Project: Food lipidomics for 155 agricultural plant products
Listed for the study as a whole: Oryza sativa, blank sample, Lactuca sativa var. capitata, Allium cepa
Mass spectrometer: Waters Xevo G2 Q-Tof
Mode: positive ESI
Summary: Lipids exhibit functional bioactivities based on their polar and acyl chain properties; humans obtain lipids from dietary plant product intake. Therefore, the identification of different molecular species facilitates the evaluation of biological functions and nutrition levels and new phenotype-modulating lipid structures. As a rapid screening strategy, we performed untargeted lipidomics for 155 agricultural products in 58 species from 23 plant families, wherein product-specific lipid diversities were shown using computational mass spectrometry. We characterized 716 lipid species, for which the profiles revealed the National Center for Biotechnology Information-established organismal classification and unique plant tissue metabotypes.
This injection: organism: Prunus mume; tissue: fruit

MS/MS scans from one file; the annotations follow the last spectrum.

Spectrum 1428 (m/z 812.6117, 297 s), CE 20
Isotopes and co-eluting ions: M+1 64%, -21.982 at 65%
'184.0734','100'[C5H15NO4P+] '673.5703','10'[C43H78O3P+ (C3H9NO5 lost)]
Spectrum 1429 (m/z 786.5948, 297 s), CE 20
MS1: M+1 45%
'184.0722','100'[C9H12O4+•] '185.0755','8' '646.5218','4' '786.6016','8'[C44H85NO8P+ (precursor)]
Spectrum 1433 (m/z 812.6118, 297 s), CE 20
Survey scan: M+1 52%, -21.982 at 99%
'184.0733','100'[C5H15NO4P+] '185.0773','5' '673.5654','20'[C43H78O3P+ (C3H9NO5 lost)] '700.6035','6'[C41H83NO5P+ (C5H4O3 lost)] '812.6072','32'[C46H87NO8P+ (precursor)]
Spectrum 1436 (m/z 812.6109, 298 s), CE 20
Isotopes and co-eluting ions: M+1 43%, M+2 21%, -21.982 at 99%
'184.0727','100'[C5H15NO4P+] '185.0786','8' '673.5585','7' '812.6002','30'
Spectrum 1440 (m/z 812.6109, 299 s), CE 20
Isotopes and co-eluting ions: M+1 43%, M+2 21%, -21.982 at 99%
'184.0728','100'[C5H15NO4P+] '673.5708','12'[C43H78O3P+ (C3H9NO5 lost)] '812.6143','24'[C46H87NO8P+ (precursor)]
Spectrum 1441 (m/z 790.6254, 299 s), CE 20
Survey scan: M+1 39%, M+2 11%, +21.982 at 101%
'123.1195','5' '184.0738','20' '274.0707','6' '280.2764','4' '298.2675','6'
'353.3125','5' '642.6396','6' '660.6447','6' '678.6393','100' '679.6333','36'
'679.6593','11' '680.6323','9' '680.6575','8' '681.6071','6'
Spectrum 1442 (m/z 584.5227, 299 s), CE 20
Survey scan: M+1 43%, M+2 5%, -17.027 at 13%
'109.1041','7' '111.1136','9' '123.1117','5' '125.1012','10' '135.1235','14'
'149.1198','12' '154.1196','12' '205.1925','4' '237.2207','10'[C16H29O+] '239.2357','4'
'243.2028','5' '306.2546','5' '311.2475','38' '311.2615','74'[C22H33N+•] '312.2558','28'
'313.2779','100'[C22H35N+•] '314.2746','5' '314.2898','4' '315.2847','4' '325.2949','6'
'549.4028','12' '549.4554','5' '549.4971','47' '550.4824','46'[C34H64NO4+ (CH6O lost)] '567.4937','5'
Spectrum 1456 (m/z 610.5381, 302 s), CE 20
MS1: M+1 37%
'109.1046','5' '257.2487','5'[C16H33O2+] '263.2339','6' '313.2723','100'[C19H37O3+] '314.2734','13'
'337.2733','57'[C21H37O3+] '338.2726','10' '575.4780','17' '575.5013','43'[C37H67O4+ (H2O + NH3 lost)] '576.4950','11'
'576.5264','6' '577.5043','6' '593.4905','5'
Spectrum 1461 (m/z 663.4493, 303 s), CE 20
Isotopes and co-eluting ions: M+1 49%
'327.0728','8' '383.1411','33'[C22H24O4P+] '384.1428','6' '439.2008','52' '440.1996','11'
'495.2663','100'[C30H40O4P+ (C12H24 lost)] '496.2406','4' '496.2585','12' '496.2797','15' '551.3257','53'[C34H48O4P+ (C8H16 lost)]
'552.3088','10' '552.3453','4' '607.3907','43'[C38H56O4P+ (C4H8 lost)] '608.3908','12' '663.4500','22'[C42H64O4P+ (precursor)]
Spectrum 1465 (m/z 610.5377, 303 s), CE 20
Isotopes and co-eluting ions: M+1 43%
'109.1020','10'[C8H13+] '123.1173','6'[C9H15+] '239.2301','5' '245.2306','6' '313.2729','100'[C19H37O3+]
'314.2648','9' '314.2792','15' '337.2733','65'[C21H37O3+] '338.2761','24' '575.5026','51'[C37H67O4+ (H2O + NH3 lost)]
'576.4957','12'[C36H66NO4+ (CH6O lost)] '576.5294','4' '577.5109','5'
Spectrum 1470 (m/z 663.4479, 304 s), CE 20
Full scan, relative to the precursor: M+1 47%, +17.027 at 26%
'327.0818','7' '383.1418','27'[C22H24O4P+] '439.2014','62'[C26H32O4P+] '440.2103','13'[C26H33O4P+•] '495.2660','100'[C30H40O4P+ (C12H24 lost)]
'496.2693','36' '551.3293','47'[C34H48O4P+ (C8H16 lost)] '552.3200','11' '552.3373','19'[C34H49O4P+•] '607.3853','59'
'608.3868','15' '609.4014','6' '663.4547','25'[C42H64O4P+ (precursor)]
Spectrum 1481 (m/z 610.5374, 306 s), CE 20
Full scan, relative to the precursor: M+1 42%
'107.0864','4'[C8H11+] '109.1028','11' '119.0803','9' '123.1152','8' '131.1023','5'
'151.1561','10' '185.1157','7' '313.2729','100'[C19H37O3+] '314.2657','8' '314.2834','7'[C22H36N+]
'337.2729','86'[C21H37O3+] '338.2726','22' '575.5026','58'[C37H67O4+ (H2O + NH3 lost)] '576.4863','5' '576.5137','19'[C37H68O4+•]
Spectrum 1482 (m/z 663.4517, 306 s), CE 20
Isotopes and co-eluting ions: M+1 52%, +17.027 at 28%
'327.0831','15' '328.0820','5' '383.1376','62' '384.1265','7' '384.1415','7'
'439.2004','83' '440.2020','17' '495.2650','100'[C30H40O4P+ (C12H24 lost)] '496.2700','40' '497.2721','13'
'551.3031','10' '551.3285','48'[C34H48O4P+ (C8H16 lost)] '551.5020','5' '552.3331','34' '607.3762','33'
'607.4024','49' '608.3670','5' '608.4020','27' '663.4515','47'[C42H64O4P+ (precursor)]
Spectrum 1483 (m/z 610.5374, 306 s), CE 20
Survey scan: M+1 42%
'107.0851','5'[C8H11+] '109.1027','6' '161.1326','5'[C12H17+] '239.2393','4' '259.2450','8'
'263.2227','5'[C14H31O4+] '313.2732','100'[C19H37O3+] '314.2788','23' '337.2709','81' '338.2783','10'
'575.4805','15' '575.5054','48'[C37H67O4+ (H2O + NH3 lost)] '576.5038','14' '577.5021','5'
Spectrum 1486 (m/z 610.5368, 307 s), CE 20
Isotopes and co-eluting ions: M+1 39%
'109.1068','13' '111.0778','5' '121.1016','9'[C9H13+] '123.1144','4' '123.1209','5'
'138.1306','11' '175.1468','6' '263.2480','6' '282.2775','8' '313.2717','97'
'314.2813','30' '337.2731','96'[C21H37O3+] '338.2711','26' '338.2897','7' '575.5029','100'[C37H67O4+ (H2O + NH3 lost)]
'576.4951','38' '577.4984','7' '594.5831','11'
Spectrum 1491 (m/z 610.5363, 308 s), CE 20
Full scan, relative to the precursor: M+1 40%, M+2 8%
'109.0997','6' '111.0822','6' '123.1179','6' '135.1208','4' '239.2363','7'[C16H31O+]
'245.2330','5' '263.2309','6' '309.3307','6' '313.2765','83'[C22H35N+•] '314.2726','7'
'314.2854','7'[C22H36N+] '337.2743','48'[C21H37O3+] '338.2775','9' '575.4255','5' '575.5018','100'[C37H67O4+ (H2O + NH3 lost)]
'576.4971','32'[C36H66NO4+ (CH6O lost)] '577.5060','6'
Spectrum 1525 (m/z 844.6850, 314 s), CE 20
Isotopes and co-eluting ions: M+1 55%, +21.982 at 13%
'245.2312','4' '262.2492','33' '263.2396','9' '280.2611','19' '298.2700','5'
'381.4191','4' '426.3999','10' '646.6135','13'[C42H80NO3+ (C6H14O7 lost)] '647.6210','9' '664.6220','89'[C42H82NO4+ (C6H12O6 lost)]
'665.6083','18'[C42H81O5+ (C6H13NO5 lost)] '665.6318','21' '666.6331','9' '682.6315','100'[C42H84NO5+ (C6H10O5 lost)] '683.6334','39'
'684.6562','5'
Spectrum 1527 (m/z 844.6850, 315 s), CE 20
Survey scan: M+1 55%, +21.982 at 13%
'262.2333','4' '262.2533','15'[C18H32N+] '280.2639','24'[C18H34NO+] '281.2709','6' '298.2680','12'
'384.3844','5'[C24H50NO2+] '646.5851','5' '646.6216','24' '647.6312','4'[C43H83O3+ (C5H11NO7 lost)] '664.6222','88'[C42H82NO4+ (C6H12O6 lost)]
'665.6235','45'[C46H81O2+ (C2H13NO8 lost)] '666.6382','8'[C42H84NO4+ (C6H10O6 lost)] '682.6323','100'[C42H84NO5+ (C6H10O5 lost)] '683.6376','37' '684.6416','5'
Spectrum 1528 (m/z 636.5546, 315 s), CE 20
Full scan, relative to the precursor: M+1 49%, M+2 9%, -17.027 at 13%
'109.1015','6'[C8H13+] '123.1110','19' '131.0835','6' '133.0983','6' '133.1058','5'
'135.1237','13' '137.1258','6' '141.1332','6' '243.2090','6' '243.2210','5'
'261.2178','55' '262.2461','6' '285.2824','5' '317.2409','10' '335.2615','100'[C24H33N+•]
'336.2594','10' '339.2862','13' '341.2579','11' '341.3070','92'[C24H39N+•] '342.3102','20'
'343.3134','6' '487.5479','6' '601.5211','53'[C39H69O4+ (H2O + NH3 lost)] '602.5068','18' '602.5259','12'
'603.5369','10'
Spectrum 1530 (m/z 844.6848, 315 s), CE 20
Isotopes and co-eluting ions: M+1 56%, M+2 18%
'262.2546','18' '263.2322','7' '280.2630','28'[C18H34NO+] '281.2690','5' '298.2535','4'[C21H32N+]
'298.2686','4' '384.3778','7' '628.6064','4' '646.6142','13'[C42H80NO3+ (C6H14O7 lost)] '647.6205','9'
'664.6245','77'[C42H82NO4+ (C6H12O6 lost)] '665.6211','42'[C46H81O2+ (C2H13NO8 lost)] '666.6199','7'[C45H80NO2+ (C3H14O8 lost)] '682.6312','100'[C42H84NO5+ (C6H10O5 lost)] '683.6295','56'
'684.6382','11'

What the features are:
1428 (812.6117): [M+H]+ of PC 38:3, C46H86NO8P (rule-based lipid annotation).
1429 (786.5948): Ion formula C44H85NO8P+; adduct and structure open. Class: Glycerophospholipids.
1433 (812.6118): phosphatidylcholine; PC 38:3; C46H86NO8P; [M+H]+.
1436 (812.6109): [M+H]+ of PC 38:3, C46H86NO8P (rule-based lipid annotation).
1440 (812.6109): phosphatidylcholine; PC 38:3; C46H86NO8P; [M+H]+.
1441 (790.6254): Not annotated.
1442 (584.5227): Ion formula C35H70NO5+; adduct and structure open. Class: Glycerolipids.
1456 (610.5381): DG 16:0_18:2, C37H68O5, [M+NH4]+; diacylglycerol by its class-specific fragments.
1461 (663.4493): C42H63O4P, seen as [M+H]+. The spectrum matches Tris(2,4-di-tert-butylphenyl)phosphate, CC(C)(C)c1ccc(OP(=O)(Oc2ccc(C(C)(C)C)cc2C(C)(C)C)Oc2ccc(C(C)(C)C)cc2C(C)(C)C)c(C(C)(C)C)c1 (MSI level 2). Class: Organic phosphoric acids and derivatives.
1465 (610.5377): DG 16:0_18:2, C37H68O5, [M+NH4]+; diacylglycerol by its class-specific fragments.
1470 (663.4479): Level 2: Tris(2,4-di-tert-butylphenyl)phosphate | C42H63O4P | [M+H]+ | CC(C)(C)c1ccc(OP(=O)(Oc2ccc(C(C)(C)C)cc2C(C)(C)C)Oc2ccc(C(C)(C)C)cc2C(C)(C)C)c(C(C)(C)C)c1
1481 (610.5374): Fragments are those of a diacylglycerol. Mass fits DG 16:0_18:2, C37H68O5, as [M+NH4]+.
1482 (663.4517): Tris(2,4-di-tert-butylphenyl)phosphate, C42H63O4P, [M+H]+, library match (level 2). SMILES CC(C)(C)c1ccc(OP(=O)(Oc2ccc(C(C)(C)C)cc2C(C)(C)C)Oc2ccc(C(C)(C)C)cc2C(C)(C)C)c(C(C)(C)C)c1
1483 (610.5374): Fragments are those of a diacylglycerol. Mass fits DG 16:0_18:2, C37H68O5, as [M+NH4]+. Chain lengths come from the fragments; sn-positions and double-bond positions are open.
1486 (610.5368): Head-group and chain ions give diacylglycerol: DG 16:0_18:2, C37H68O5, [M+NH4]+.
1491 (610.5363): Ion formula C37H72NO5+; adduct and structure open. Class: Glycerolipids.
1525 (844.6850): C48H94NO10+; most likely C48H93NO10 as [M+H]+. No structure assigned.
1527 (844.6850): C48H94NO10+; most likely C48H93NO10 as [M+H]+. No structure assigned. Class: Sphingolipids.
1528 (636.5546): Ion formula C39H74NO5+; adduct and structure open.
1530 (844.6848): C48H94NO10+; most likely C48H93NO10 as [M+H]+. No structure assigned. Class: Sphingolipids.
